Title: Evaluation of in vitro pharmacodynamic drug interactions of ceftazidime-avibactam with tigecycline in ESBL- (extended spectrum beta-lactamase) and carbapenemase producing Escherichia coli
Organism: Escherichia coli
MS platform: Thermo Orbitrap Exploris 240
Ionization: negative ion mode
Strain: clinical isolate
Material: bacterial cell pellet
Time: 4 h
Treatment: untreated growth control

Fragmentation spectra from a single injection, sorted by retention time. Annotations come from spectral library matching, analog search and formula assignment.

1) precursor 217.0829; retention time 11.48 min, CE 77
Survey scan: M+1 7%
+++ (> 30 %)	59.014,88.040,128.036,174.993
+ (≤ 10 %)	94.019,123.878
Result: The ion is C8H13N2O5-. Likely class: Carboxylic acids and derivatives. Estimated probability 1.00.
Peak formulas, by exact mass: 59.014 = C2H3O2-; 88.040 = C3H6NO2-; 128.036 = C5H6NO3- loss of C3H7NO2

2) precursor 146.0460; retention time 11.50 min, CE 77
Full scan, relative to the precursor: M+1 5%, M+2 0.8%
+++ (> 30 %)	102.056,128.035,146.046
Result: Best structure, with high confidence: glutamic acid, NC(CCC(=O)O)C(=O)O (C5H9NO4, [M-H]-). Likely class: Carboxylic acids and derivatives. Estimated probability 0.96.
Peak formulas, by exact mass: 102.056 = C4H8NO2- loss of CO2; 128.035 = C5H6NO3- loss of H2O; 146.046 = C5H8NO4- (precursor)
Chance of each structure for C5H9NO4 [M-H]-: 96% glutamic acid, NC(CCC(=O)O)C(=O)O; 4% other

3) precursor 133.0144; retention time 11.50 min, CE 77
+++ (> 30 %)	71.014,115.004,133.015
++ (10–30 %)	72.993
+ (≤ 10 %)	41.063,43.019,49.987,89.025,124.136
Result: [M-H]- of Malic acid (C4H6O5); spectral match. O=C(O)CC(O)C(=O)O.
Peak formulas, by exact mass: 43.019 = C2H3O- loss of C2H2O4; 71.014 = C3H3O2- loss of CH2O3; 72.993 = C2HO3- loss of C2H4O2; 89.025 = C3H5O3- loss of CO2; 115.004 = C4H3O4- loss of H2O; 133.015 = C4H5O5- (precursor)

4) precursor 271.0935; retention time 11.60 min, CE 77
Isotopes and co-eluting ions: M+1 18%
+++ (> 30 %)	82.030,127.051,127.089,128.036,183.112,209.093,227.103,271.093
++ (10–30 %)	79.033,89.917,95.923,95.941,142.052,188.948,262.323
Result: Likely formula C11H16N2O6 ([M-H]-, ion C11H15N2O6-). Estimated probability 0.93.
Peak formulas, by exact mass: 82.030 = C4H4NO-; 127.051 = C5H7N2O2-; 127.089 = C6H11N2O-; 128.036 = C5H6NO3-; 142.052 = C6H8NO3-; 209.093 = C10H13N2O3- loss of CH2O3; 271.093 = C11H15N2O6- (precursor)
Chance of each structure for C11H16N2O6 [M-H]-: 13% 2-[[(2R)-5-oxopyrrolidine-2-carbonyl]amino]hexanedioic acid, O=C(O)CCCC(NC(=O)C1CCC(=O)N1)C(=O)O (in silico); 87% other

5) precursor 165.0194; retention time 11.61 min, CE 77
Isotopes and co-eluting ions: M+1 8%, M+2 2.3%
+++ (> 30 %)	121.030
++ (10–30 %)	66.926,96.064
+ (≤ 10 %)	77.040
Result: Likely formula C8H6O4 ([M-H]-, ion C8H5O4-). Estimated probability 0.98.
Peak formulas, by exact mass: 77.040 = C6H5- loss of C2O4; 121.030 = C7H5O2- loss of CO2
Chance of each structure for C8H6O4 [M-H]-: 41% Terephthalic acid, O=C(O)c1ccc(C(=O)O)cc1; 59% other

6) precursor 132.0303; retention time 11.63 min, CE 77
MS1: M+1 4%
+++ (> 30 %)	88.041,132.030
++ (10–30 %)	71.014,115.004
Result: Best structure, with high confidence: Aspartic acid, NC(CC(=O)O)C(=O)O (C4H7NO4, [M-H]-). Likely class: Carboxylic acids and derivatives. Estimated probability 0.97.
Peak formulas, by exact mass: 71.014 = C3H3O2- loss of CH3NO2; 88.041 = C3H6NO2- loss of CO2; 115.004 = C4H3O4- loss of NH3; 132.030 = C4H6NO4- (precursor)
Chance of each structure for C4H7NO4 [M-H]-: 97% Aspartic acid, NC(CC(=O)O)C(=O)O; 3% other

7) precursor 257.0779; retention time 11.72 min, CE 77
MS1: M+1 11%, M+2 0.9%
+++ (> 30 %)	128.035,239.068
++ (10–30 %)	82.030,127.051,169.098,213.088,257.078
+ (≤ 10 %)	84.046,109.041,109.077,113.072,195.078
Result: The ion is C10H13N2O6-. Likely class: Carboxylic acids and derivatives. Estimated probability 1.00.
Peak formulas, by exact mass: 82.030 = C4H4NO-; 84.046 = C4H6NO-; 109.041 = C5H5N2O-; 109.077 = C6H9N2-; 113.072 = C5H9N2O-; 127.051 = C5H7N2O2-; 128.035 = C5H6NO3-; 169.098 = C8H13N2O2- loss of C2O4; 195.078 = C9H11N2O3- loss of CH2O3; 213.088 = C9H13N2O4- loss of CO2; 239.068 = C10H11N2O5- loss of H2O; 257.078 = C10H13N2O6- (precursor)

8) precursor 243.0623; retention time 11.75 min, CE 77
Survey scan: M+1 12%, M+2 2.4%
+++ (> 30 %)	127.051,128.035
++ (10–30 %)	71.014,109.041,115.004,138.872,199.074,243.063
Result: The ion is C9H11N2O6-. Likely class: Peptidomimetics. Estimated probability 0.99.
Peak formulas, by exact mass: 71.014 = C3H3O2-; 109.041 = C5H5N2O-; 115.004 = C4H3O4-; 127.051 = C5H7N2O2-; 128.035 = C5H6NO3-; 199.074 = C8H11N2O4- loss of CO2; 243.063 = C9H11N2O6- (precursor)

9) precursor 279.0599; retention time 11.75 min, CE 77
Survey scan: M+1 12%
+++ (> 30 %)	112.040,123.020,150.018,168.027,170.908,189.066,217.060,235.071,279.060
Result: Likely formula C10H14N2O6 ([M+Na-2H]-, ion C10H12N2NaO6-). Likely class: Carboxylic acids and derivatives. Another ion of the same compound would help confirm this. Estimated probability 0.93.
Peak formulas, by exact mass: 112.040 = C5H6NO2-; 123.020 = C5H3N2O2-; 150.018 = C5H5NNaO3-; 168.027 = C5H7NNaO4-; 217.060 = C9H10N2NaO3- loss of CH2O3; 235.071 = C9H12N2NaO4- loss of CO2; 279.060 = C10H12N2NaO6- (precursor)

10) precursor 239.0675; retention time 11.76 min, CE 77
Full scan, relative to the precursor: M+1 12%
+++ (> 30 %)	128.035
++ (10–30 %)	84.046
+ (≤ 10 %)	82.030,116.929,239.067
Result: The ion is C10H11N2O5-. Estimated probability 0.99.
Peak formulas, by exact mass: 82.030 = C4H4NO-; 84.046 = C4H6NO-; 128.035 = C5H6NO3-; 239.067 = C10H11N2O5- (precursor)

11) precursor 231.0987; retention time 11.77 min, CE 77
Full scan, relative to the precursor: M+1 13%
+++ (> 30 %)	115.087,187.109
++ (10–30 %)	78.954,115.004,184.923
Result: The ion is C9H15N2O5-. Likely class: Carboxylic acids and derivatives. Estimated probability 0.92.
Peak formulas, by exact mass: 115.004 = C4H3O4-; 115.087 = C5H11N2O-; 187.109 = C8H15N2O3- loss of CO2

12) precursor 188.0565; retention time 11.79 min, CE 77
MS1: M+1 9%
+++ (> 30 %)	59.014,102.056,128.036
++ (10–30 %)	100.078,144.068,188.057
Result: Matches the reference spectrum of N-acetyl-dl-glutamic acid. Formula C7H11NO5, ion [M-H]-, structure CC(O)=NC(CCC(=O)O)C(=O)O.
Peak formulas, by exact mass: 59.014 = C2H3O2- acetate or sugar cross-ring ion; 100.078 = C5H10NO- loss of C2O4; 102.056 = C4H8NO2- loss of C3H2O3; 128.036 = C5H6NO3- (*CC(N=C(C)O)C(=O)O); 144.068 = C6H10NO3- loss of CO2; 188.057 = C7H10NO5- (precursor)

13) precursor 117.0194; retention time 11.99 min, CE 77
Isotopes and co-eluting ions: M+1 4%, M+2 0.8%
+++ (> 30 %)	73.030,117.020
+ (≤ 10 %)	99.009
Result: Likely formula C4H6O4 ([M-H]-, ion C4H5O4-). Estimated probability 0.99.
Peak formulas, by exact mass: 73.030 = C3H5O2- loss of CO2; 99.009 = C4H3O3- loss of H2O; 117.020 = C4H5O4- (precursor)
Chance of each structure for C4H6O4 [M-H]-: 36% Succinic acid, O=C(O)CCC(=O)O; 64% other

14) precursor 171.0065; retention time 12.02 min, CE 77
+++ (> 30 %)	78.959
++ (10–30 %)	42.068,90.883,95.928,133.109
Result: Likely formula C3H9O6P ([M-H]-, ion C3H8O6P-). Estimated probability 0.97.
Peak formulas, by exact mass: 78.959 = O3P- loss of C3H8O3
Chance of each structure for C3H9O6P [M-H]-: 36% Glycerol 3-phosphate, O=P(O)(O)OCC(O)CO; 9% Glycerol 2-phosphate, O=P(O)(O)OC(CO)CO; 55% other

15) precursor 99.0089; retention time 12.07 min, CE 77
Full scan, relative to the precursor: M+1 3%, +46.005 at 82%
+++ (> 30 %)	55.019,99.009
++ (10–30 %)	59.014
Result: Likely formula C4H4O3 ([M-H]-, ion C4H3O3-). Estimated probability 0.96.
Peak formulas, by exact mass: 55.019 = C3H3O- loss of CO2; 99.009 = C4H3O3- (precursor)
Chance of each structure for C4H4O3 [M-H]-: 31% Succinic anhydride, O=C1CCC(=O)O1; 6% 2-hydroxybuta-2,3-dienoic acid, C=C=C(O)C(=O)O; 4% 4-oxobut-3-enoic acid, O=C=CCC(=O)O; 4% 3-methyloxirene-2-carboxylic acid, CC1=C(C(=O)O)O1; 55% other

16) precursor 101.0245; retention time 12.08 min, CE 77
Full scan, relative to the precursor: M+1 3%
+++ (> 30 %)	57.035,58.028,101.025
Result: Likely formula C4H6O3 ([M-H]-, ion C4H5O3-). Estimated probability 0.92.
Peak formulas, by exact mass: 57.035 = C3H5O- loss of CO2; 101.025 = C4H5O3- (precursor)
Chance of each structure for C4H6O3 [M-H]-: 16% Acetoacetic acid, CC(=O)CC(=O)O; 9% Succinic acid semialdehyde, O=CCCC(=O)O; 8% 3-hydroxy-2-methylprop-2-enoic acid, CC(=CO)C(=O)O; 5% 2-hydroxy-2-butenoic acid, CC=C(O)C(=O)O; 62% other

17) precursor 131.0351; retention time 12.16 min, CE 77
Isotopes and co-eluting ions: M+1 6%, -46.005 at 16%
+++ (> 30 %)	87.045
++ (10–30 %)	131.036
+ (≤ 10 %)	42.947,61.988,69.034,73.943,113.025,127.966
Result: The ion is C5H7O4-. Estimated probability 1.00.
Peak formulas, by exact mass: 69.034 = C4H5O- loss of CH2O3; 87.045 = C4H7O2- loss of CO2; 113.025 = C5H5O3- loss of H2O; 131.036 = C5H7O4- (precursor)

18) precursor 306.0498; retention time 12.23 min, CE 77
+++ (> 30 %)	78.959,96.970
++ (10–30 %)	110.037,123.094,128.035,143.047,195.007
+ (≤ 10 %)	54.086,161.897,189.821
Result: Best structure, with high confidence: 2'-deoxycytidine 5'-monophosphate, Nc1ccn(C2CC(O)C(COP(=O)(O)O)O2)c(=O)n1 (C9H14N3O7P, [M-H]-). Estimated probability 0.91.
Peak formulas, by exact mass: 78.959 = O3P- metaphosphate; 96.970 = H2O4P- dihydrogen phosphate; 123.094 = C7H11N2-; 128.035 = C5H6NO3-; 143.047 = C5H7N2O3-; 195.007 = C5H8O6P- (*C1CC(O)C(COP(=O)(O)O)O1)
Chance of each structure for C9H14N3O7P [M-H]-: 91% 2'-deoxycytidine 5'-monophosphate, Nc1ccn(C2CC(O)C(COP(=O)(O)O)O2)c(=O)n1; 9% other

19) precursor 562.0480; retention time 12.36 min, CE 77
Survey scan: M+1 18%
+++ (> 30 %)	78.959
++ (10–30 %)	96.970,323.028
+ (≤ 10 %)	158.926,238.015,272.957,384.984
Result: Likely formula C15H23N3O16P2 ([M-H]-, ion C15H22N3O16P2-). Likely class: Pyrimidine nucleotides. Estimated probability 0.98.
Peak formulas, by exact mass: 78.959 = O3P-; 96.970 = H2O4P-; 272.957 = C5H7O9P2-; 323.028 = C9H12N2O9P-; 384.984 = C9H11N2O11P2-
Chance of each structure for C15H23N3O16P2 [M-H]-: 15% UDP-4-deoxy-4-formamido-arabinopyranose, O=CNC1COC(OP(=O)(O)OP(=O)(O)OCC2OC(n3ccc(=O)[nH]c3=O)C(O)C2O)C(O)C1O; 85% other

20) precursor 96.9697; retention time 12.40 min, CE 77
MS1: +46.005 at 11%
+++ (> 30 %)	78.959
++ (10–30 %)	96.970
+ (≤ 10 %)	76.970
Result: The ion is H2O4P-. Possibly formed in the source. Estimated probability 0.95.
Peak formulas, by exact mass: 78.959 = O3P- loss of H2O; 96.970 = H2O4P- (precursor)

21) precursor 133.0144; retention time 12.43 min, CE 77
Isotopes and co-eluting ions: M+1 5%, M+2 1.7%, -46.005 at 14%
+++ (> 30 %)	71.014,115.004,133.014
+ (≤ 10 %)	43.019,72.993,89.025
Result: Neutral formula C4H6O5 ([M-H]-); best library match Malic acid, SMILES O=C(O)CC(O)C(=O)O.
Peak formulas, by exact mass: 43.019 = C2H3O- loss of C2H2O4; 71.014 = C3H3O2- loss of CH2O3; 72.993 = C2HO3- loss of C2H4O2; 89.025 = C3H5O3- loss of CO2; 115.004 = C4H3O4- loss of H2O; 133.014 = C4H5O5- (precursor)

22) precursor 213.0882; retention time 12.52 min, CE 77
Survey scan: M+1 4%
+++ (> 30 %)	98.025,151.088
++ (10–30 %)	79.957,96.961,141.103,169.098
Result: Likely formula C9H14N2O4 ([M-H]-, ion C9H13N2O4-). Likely class: Carboxylic acids and derivatives. Estimated probability 0.91.
Peak formulas, by exact mass: 98.025 = C4H4NO2-; 141.103 = C7H13N2O- loss of C2O3; 151.088 = C8H11N2O- loss of CH2O3; 169.098 = C8H13N2O2- loss of CO2
Chance of each structure for C9H14N2O4 [M-H]-: 29% 5-amino-2-(2,5-dioxopyrrolidin-1-yl)pentanoic acid, NCCCC(C(=O)O)N1C(=O)CCC1=O; 16% 4-oxo-4-[(2-oxopiperidin-3-yl)amino]butanoic acid, O=C(O)CCC(=O)NC1CCCNC1=O; 5% 5-amino-2-[[(E)-4-oxobut-2-enoyl]amino]pentanoic acid, NCCCC(NC(=O)C=CC=O)C(=O)O; 50% other
